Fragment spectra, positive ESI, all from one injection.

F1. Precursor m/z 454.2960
{(298.9344 52), (313.2766 100) [C19H37O3+], (314.2802 72), (314.8899 45), (324.3443 48), (337.8987 50), (352.8835 44), (353.1306 44), (374.8716 45), (416.3122 45)}
ID: Fragments are those of a lysophosphatidylethanolamine. Mass fits LPE 16:0, C21H44NO7P, as [M+H]+. Elutes at 373 s.

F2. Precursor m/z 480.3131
{(123.1214 13), (167.9817 15), (204.0033 16), (283.0042 14), (308.3056 16), (309.2973 15), (339.2908 100) [C21H39O3+], (340.2941 28), (392.8725 14), (421.2169 17)}
ID: Fragments are those of a lysophosphatidylethanolamine. Mass fits LPE 18:1, C23H46NO7P, as [M+H]+. Elutes at 382 s.

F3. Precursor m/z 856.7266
{(145.0874 28) [C7H13O3+], (184.0729 100), (185.0750 19), (187.0594 21), (409.1720 20), (659.2758 19), (717.2010 21), (717.6860 19), (797.6995 18), (854.7173 18)}
ID: [M+H]+ of PC O-42:2, C50H98NO7P (rule-based lipid annotation). Elutes at 489 s.

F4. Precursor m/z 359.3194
{(93.0705 33) [C7H9+], (95.0865 100) [C7H11+], (97.1009 23) [C7H13+], (109.1018 84) [C8H13+], (111.1161 30), (123.1167 28) [C9H15+], (124.1268 24), (137.1335 27) [C10H17+], (179.1798 19) [C13H23+], (285.2738 22)}
ID: The ion is C21H43O4+. Elutes at 505 s.

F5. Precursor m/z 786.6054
{(125.0022 14), (150.9858 14), (184.0759 100) [C12H10NO+], (185.0739 17), (186.0862 14), (538.8193 15), (627.2565 16), (676.8213 14), (783.5141 14), (784.5901 29)}
ID: PC 36:2, C44H84NO8P, [M+H]+; phosphatidylcholine by its class-specific fragments. Elutes at 528 s.

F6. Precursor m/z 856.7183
{(106.9494 14), (184.0756 100) [C12H10NO+], (194.1646 19), (226.9505 17), (268.9605 16), (446.9497 16), (447.9264 15), (498.9227 14), (734.7513 17), (856.7291 18) [precursor]}
ID: ether phosphatidylcholine; PC O-42:2; C50H98NO7P; [M+H]+. Only the total of carbons and double bonds is known. Elutes at 564 s.

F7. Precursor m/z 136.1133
{(92.0624 11) [C7H8+•], (93.0792 11), (94.0649 10) [C6H8N+], (106.0659 22) [C7H8N+], (118.0663 9), (120.0820 69) [C8H10N+], (121.0884 100) [C8H11N+•], (122.0914 14), (134.0957 19), (136.1106 26)}
ID: The ion is C9H14N+. Class: Pyridines and derivatives. Elutes at 567 s.

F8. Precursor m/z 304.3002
{(91.0542 28) [C7H7+], (212.2395 100) [C14H30N+], (213.2430 22), (263.1725 6), (276.1856 21), (304.3021 15) [precursor]}
ID: [M]+ of C21H38N: Benzododecinium, CCCCCCCCCCCC[N+](C)(C)Cc1ccccc1, or an isomer much like it. Class: Benzene and substituted derivatives. Elutes at 576 s.
Ranked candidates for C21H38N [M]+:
  Benzododecinium, CCCCCCCCCCCC[N+](C)(C)Cc1ccccc1, p=0.48
  not listed, p=0.52

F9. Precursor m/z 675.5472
{(90.9753 13), (184.0744 100) [C5H15NO4P+], (185.0804 15), (200.9539 62), (226.9531 16), (276.9303 13), (320.2712 13), (336.9352 18), (548.8517 13), (673.4601 13)}
ID: SM 32:1;O2, C37H75N2O6P, [M+H]+; sphingomyelin by its class-specific fragments. Elutes at 578 s.

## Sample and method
Source: Homo sapiens
Mass spectrometer: maXis
Preparation in this study: Mucus samples analysed by UPLC-MS/MS on a maXis QTOF instrument.
Sample metadata: material: lung mucus (sputum)
Dataset: CF sinusitis samples
Keywords: cystic fibrosis, sinusitis, sputum
